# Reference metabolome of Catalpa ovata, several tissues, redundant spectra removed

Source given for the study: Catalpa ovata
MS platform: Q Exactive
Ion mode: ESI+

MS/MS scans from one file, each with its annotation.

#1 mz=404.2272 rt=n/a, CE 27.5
165.127 Th / 1000 [C11H17O+], 207.138 Th / 401 [C13H19O2+], 137.096 Th / 339 [C9H13O+], 85.029 Th / 307 [C4H5O2+], 123.117 Th / 226 [C9H15+], 189.127 Th / 199 [C13H17O+], 147.116 Th / 193 [C11H15+], 109.065 Th / 177 [C7H9O+], 121.101 Th / 159 [C9H13+], 107.086 Th / 111 [C8H11+], 119.085 Th / 102 [C9H11+], 179.143 Th / 93 [C12H19O+], 167.070 Th / 91 [C9H11O3+], 105.070 Th / 85 [C8H9+], 81.070 Th / 82 [C6H9+], 181.049 Th / 77 [C9H9O4+], 149.096 Th / 75 [C10H13O+], 123.080 Th / 73 [C8H11O+], 161.132 Th / 72 [C12H17+], 83.050 Th / 71 [C5H7O+], 166.131 Th / 71, 93.070 Th / 62 [C7H9+].
-> Ion C19H34NO8+, likely [M+NH4]+ of C19H30O8; structure open.
Possible structures for C19H30O8 [M+NH4]+ (probability): CC(=O)CCC1=C(C)C(=O)C(OC2OC(CO)C(O)C(O)C2O)CC1(C)C, p=0.07 | CC(=O)C=CC12OC1(C)CC(OC1OC(CO)C(O)C(O)C1O)CC2(C)C, p=0.03 | something else, p=0.90

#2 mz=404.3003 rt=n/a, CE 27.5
81.070 Th / 1000 [C6H9+], 269.174 Th / 818, 93.070 Th / 808 [C7H9+], 67.055 Th / 786 [C5H7+], 95.086 Th / 738 [C7H11+], 119.086 Th / 568 [C9H11+], 105.070 Th / 507 [C8H9+], 79.055 Th / 486 [C6H7+], 159.117 Th / 467 [C12H15+], 107.086 Th / 450 [C8H11+], 69.071 Th / 434 [C5H9+], 145.101 Th / 420 [C11H13+], 133.101 Th / 402 [C10H13+], 91.055 Th / 398 [C7H7+], 55.055 Th / 386 [C4H7+], 121.101 Th / 338 [C9H13+], 83.086 Th / 334 [C6H11+], 187.148 Th / 327 [C14H19+], 99.081 Th / 326 [C6H11O+], 131.086 Th / 312 [C10H11+], 149.132 Th / 310 [C11H17+], 97.065 Th / 299 [C6H9O+].
-> Ion C21H42NO6+, likely [M+NH4]+ of C21H38O6; structure open.

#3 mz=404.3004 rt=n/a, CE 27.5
67.055 Th / 1000 [C5H7+], 81.070 Th / 858 [C6H9+], 93.070 Th / 760 [C7H9+], 269.175 Th / 667, 91.054 Th / 609 [C7H7+], 95.086 Th / 605 [C7H11+], 79.055 Th / 580 [C6H7+], 119.086 Th / 574 [C9H11+], 107.086 Th / 556 [C8H11+], 131.086 Th / 436 [C10H11+], 159.117 Th / 417 [C12H15+], 187.148 Th / 416 [C14H19+], 97.065 Th / 413 [C6H9O+], 105.070 Th / 399 [C8H9+], 145.101 Th / 389 [C11H13+], 121.101 Th / 384 [C9H13+], 55.055 Th / 382 [C4H7+], 69.071 Th / 381 [C5H9+], 83.086 Th / 346 [C6H11+], 109.101 Th / 345 [C8H13+], 99.081 Th / 323 [C6H11O+], 133.101 Th / 320 [C10H13+].
-> Ion C21H42NO6+, likely [M+NH4]+ of C21H38O6; structure open.

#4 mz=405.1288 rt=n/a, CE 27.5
309.086 Th / 1000 [C17H13N2O4+ (C2H8O4 lost)], 355.092 Th / 900 [C18H15N2O6+ (CH6O2 lost)], 281.092 Th / 746 [C16H13N2O3+], 253.097 Th / 446 [C15H13N2O2+], 327.097 Th / 424 [C17H15N2O5+ (C2H6O3 lost)], 373.102 Th / 238 [C18H17N2O7+ (CH4O lost)], 225.102 Th / 218 [C14H13N2O+], 311.102 Th / 213 [C17H15N2O4+ (C2H6O4 lost)], 337.081 Th / 184 [C18H13N2O5+ (CH8O3 lost)], 345.107 Th / 164, 215.082 Th / 133 [C12H11N2O2+], 243.195 Th / 129, 299.102 Th / 113, 267.076 Th / 108 [C15H11N2O3+], 239.081 Th / 104 [C14H11N2O2+], 235.086 Th / 103 [C15H11N2O+], 387.114 Th / 95, 283.107 Th / 90 [C16H15N2O3+], 271.108 Th / 87 [C15H15N2O3+], 85.029 Th / 82 [C4H5O2+], 67.055 Th / 81 [C5H7+], 297.087 Th / 79 [C16H13N2O4+].
-> C19H21N2O8+ fits the precursor and fragments; [M+H]+ of C19H20N2O8. Structure not assigned.

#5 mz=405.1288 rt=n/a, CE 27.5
309.086 Th / 1000 [C17H13N2O4+ (C2H8O4 lost)], 355.092 Th / 900 [C18H15N2O6+ (CH6O2 lost)], 281.092 Th / 746 [C16H13N2O3+], 253.097 Th / 446 [C15H13N2O2+], 327.097 Th / 424 [C17H15N2O5+ (C2H6O3 lost)], 373.102 Th / 238 [C18H17N2O7+ (CH4O lost)], 225.102 Th / 218 [C14H13N2O+], 311.102 Th / 213 [C17H15N2O4+ (C2H6O4 lost)], 337.081 Th / 184 [C18H13N2O5+ (CH8O3 lost)], 345.107 Th / 164, 215.082 Th / 133 [C12H11N2O2+], 243.195 Th / 129, 299.102 Th / 113, 267.076 Th / 108 [C15H11N2O3+], 239.081 Th / 104 [C14H11N2O2+], 235.086 Th / 103 [C15H11N2O+], 387.114 Th / 95, 283.107 Th / 90 [C16H15N2O3+], 271.108 Th / 87 [C15H15N2O3+], 85.029 Th / 82 [C4H5O2+], 67.055 Th / 81 [C5H7+], 297.087 Th / 79 [C16H13N2O4+].
-> C19H21N2O8+ fits the precursor and fragments; [M+H]+ of C19H20N2O8. Structure not assigned.

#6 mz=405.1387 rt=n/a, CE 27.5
169.049 Th / 1000 [C8H9O4+], 85.029 Th / 575 [C4H5O2+], 141.054 Th / 428 [C7H9O3+], 127.039 Th / 174 [C6H7O3+], 109.029 Th / 171 [C6H5O2+], 69.034 Th / 163 [C4H5O+], 97.029 Th / 158 [C5H5O2+], 145.049 Th / 156 [C6H9O4+], 81.034 Th / 104 [C5H5O+], 126.031 Th / 101 [C6H6O3+•], 57.034 Th / 81 [C3H5O+], 111.008 Th / 50 [C5H3O3+], 61.029 Th / 49 [C2H5O2+], 99.045 Th / 44 [C5H7O2+], 71.050 Th / 28, 73.029 Th / 28, 91.039 Th / 28, 103.039 Th / 28, 53.039 Th / 25, 163.060 Th / 24, 87.044 Th / 22, 211.060 Th / 22.
-> Ion C17H25O11+, likely [M+H]+ of C17H24O11; structure open.

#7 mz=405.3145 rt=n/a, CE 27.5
405.315 Th / 1000 [C29H41O+ (precursor)], 187.148 Th / 480 [C14H19+], 145.101 Th / 437 [C11H13+], 119.086 Th / 379 [C9H11+], 95.086 Th / 367 [C7H11+], 185.132 Th / 352 [C14H17+], 105.070 Th / 320 [C8H9+], 107.086 Th / 319 [C8H11+], 131.086 Th / 306 [C10H11+], 159.117 Th / 263 [C12H15+], 81.070 Th / 251 [C6H9+], 201.164 Th / 243 [C15H21+], 173.132 Th / 231 [C13H17+], 93.070 Th / 230 [C7H9+], 157.101 Th / 220 [C12H13+], 171.117 Th / 216 [C13H15+], 133.101 Th / 213 [C10H13+], 121.101 Th / 197 [C9H13+], 199.148 Th / 193 [C15H19+], 109.101 Th / 185 [C8H13+], 143.085 Th / 170 [C11H11+], 387.304 Th / 142 [C29H39+ (H2O lost)].
-> The ion is C29H41O+.

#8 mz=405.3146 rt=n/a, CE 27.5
405.315 Th / 1000 [C29H41O+ (precursor)], 145.101 Th / 986 [C11H13+], 119.086 Th / 835 [C9H11+], 201.163 Th / 798 [C15H21+], 95.086 Th / 736 [C7H11+], 187.148 Th / 730 [C14H19+], 131.085 Th / 629 [C10H11+], 105.070 Th / 603 [C8H9+], 159.117 Th / 588 [C12H15+], 173.132 Th / 502 [C13H17+], 107.086 Th / 437 [C8H11+], 93.070 Th / 433 [C7H9+], 81.070 Th / 404 [C6H9+], 147.117 Th / 391 [C11H15+], 171.117 Th / 362 [C13H15+], 185.132 Th / 354 [C14H17+], 133.101 Th / 338 [C10H13+], 157.101 Th / 318 [C12H13+], 91.055 Th / 296 [C7H7+], 199.148 Th / 287 [C15H19+], 143.085 Th / 282 [C11H11+], 121.101 Th / 277 [C9H13+].
-> The ion is C29H41O+.

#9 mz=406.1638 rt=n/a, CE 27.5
259.111 Th / 1000 [C11H19N2O3S+], 84.045 Th / 233 [C4H6NO+], 162.022 Th / 217 [C5H8NO3S+], 156.084 Th / 210 [C8H14NS+], 116.017 Th / 189 [C4H6NOS+], 76.022 Th / 180 [C2H6NS+], 81.070 Th / 171 [C6H9+], 174.095 Th / 139 [C8H16NOS+], 156.102 Th / 127 [C8H14NO2+], 98.097 Th / 115 [C6H12N+], 179.048 Th / 104, 58.996 Th / 103 [C2H3S+], 157.068 Th / 94 [C8H13OS+], 56.050 Th / 76 [C3H6N+], 144.011 Th / 73 [C5H6NO2S+], 216.069 Th / 67 [C9H14NO3S+], 331.131 Th / 67 [C14H23N2O5S+ (C2H5NO2 lost)], 130.050 Th / 65 [C5H8NO3+], 86.990 Th / 61 [C3H3OS+], 113.042 Th / 60 [C6H9S+], 99.081 Th / 55 [C6H11O+], 87.027 Th / 53 [C4H7S+].
-> Ion C16H28N3O7S+, likely [M+H]+ of C16H27N3O7S; structure open. Likely class: Carboxylic acids and derivatives.
Possible structures for C16H27N3O7S [M+H]+ (probability): CCCC(CC=O)SCC(NC(=O)CCC(N)C(=O)O)C(=O)NCC(=O)O, p=0.30 | something else, p=0.70

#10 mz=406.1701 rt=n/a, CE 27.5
226.107 Th / 1000 [C11H16NO4+], 208.097 Th / 534 [C11H14NO3+], 137.060 Th / 392 [C8H9O2+], 148.075 Th / 377 [C9H10NO+], 124.076 Th / 369 [C7H10NO+], 165.055 Th / 368 [C9H9O3+], 162.091 Th / 360 [C10H12NO+], 244.118 Th / 333 [C11H18NO5+], 74.061 Th / 288 [C3H8NO+], 180.102 Th / 288 [C10H14NO2+], 149.060 Th / 209 [C9H9O2+], 136.075 Th / 207 [C8H10NO+], 134.096 Th / 197 [C9H12N+], 85.029 Th / 194 [C4H5O2+], 109.065 Th / 191 [C7H9O+], 406.171 Th / 179 [C17H28NO10+ (precursor)], 190.086 Th / 177 [C11H12NO2+], 183.065 Th / 167 [C9H11O4+], 60.045 Th / 157 [C2H6NO+], 123.044 Th / 149 [C7H7O2+], 152.070 Th / 126 [C8H10NO2+], 81.071 Th / 123 [C6H9+].
-> The ion is C17H28NO10+.

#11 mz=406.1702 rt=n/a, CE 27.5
226.107 Th / 1000 [C11H16NO4+], 208.097 Th / 656 [C11H14NO3+], 124.076 Th / 356 [C7H10NO+], 148.076 Th / 346 [C9H10NO+], 165.055 Th / 346 [C9H9O3+], 74.061 Th / 339 [C3H8NO+], 137.060 Th / 335 [C8H9O2+], 162.091 Th / 334 [C10H12NO+], 85.029 Th / 327 [C4H5O2+], 180.102 Th / 324 [C10H14NO2+], 244.118 Th / 317 [C11H18NO5+], 60.045 Th / 284 [C2H6NO+], 134.096 Th / 224 [C9H12N+], 149.060 Th / 223 [C9H9O2+], 109.065 Th / 216 [C7H9O+], 183.065 Th / 206 [C9H11O4+], 95.049 Th / 193 [C6H7O+], 190.086 Th / 185 [C11H12NO2+], 406.171 Th / 173 [C17H28NO10+ (precursor)], 136.076 Th / 169 [C8H10NO+], 81.070 Th / 157 [C6H9+], 81.034 Th / 150 [C5H5O+].
-> The ion is C17H28NO10+.

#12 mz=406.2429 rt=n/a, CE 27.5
209.154 Th / 1000 [C13H21O2+], 109.065 Th / 483 [C7H9O+], 121.101 Th / 477 [C9H13+], 69.883 Th / 391, 121.029 Th / 379 [C7H5O2+], 81.071 Th / 377 [C6H9+], 175.148 Th / 364 [C13H19+], 133.101 Th / 331 [C10H13+], 107.086 Th / 308 [C8H11+], 85.029 Th / 301 [C4H5O2+], 83.050 Th / 296 [C5H7O+], 181.050 Th / 280 [C9H9O4+], 191.143 Th / 279 [C13H19O+], 149.132 Th / 249 [C11H17+], 173.132 Th / 249 [C13H17+], 119.086 Th / 232 [C9H11+], 109.101 Th / 228 [C8H13+], 182.053 Th / 203, 95.086 Th / 197 [C7H11+], 167.143 Th / 189 [C11H19O+], 163.148 Th / 187 [C12H19+], 125.096 Th / 186 [C8H13O+].
-> Ion C19H36NO8+, likely [M+NH4]+ of C19H32O8; structure open.
